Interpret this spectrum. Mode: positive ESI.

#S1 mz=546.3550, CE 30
88.1119 | 6 (C5H14N+)
89.0596 | 5
119.0852 | 14 (C9H11+)
133.0858 | 8
184.0732 | 100 (C5H15NO4P+)
Call: The ion is C28H53NO7P+. Estimated probability 0.96. Observed at 2.6 min.

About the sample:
Organism or sample type: Caenorhabditis elegans
Mass spectrometer: Thermo Orbitrap ID-X Tribrid
Method: positive mode lipidomics, C18
Material: whole worms (day 1 adults)
Genotype: osm-8(dr170) mutant
Time: day 1 adult
Medium: NGM plates with OP50, 51 mM NaCl
Run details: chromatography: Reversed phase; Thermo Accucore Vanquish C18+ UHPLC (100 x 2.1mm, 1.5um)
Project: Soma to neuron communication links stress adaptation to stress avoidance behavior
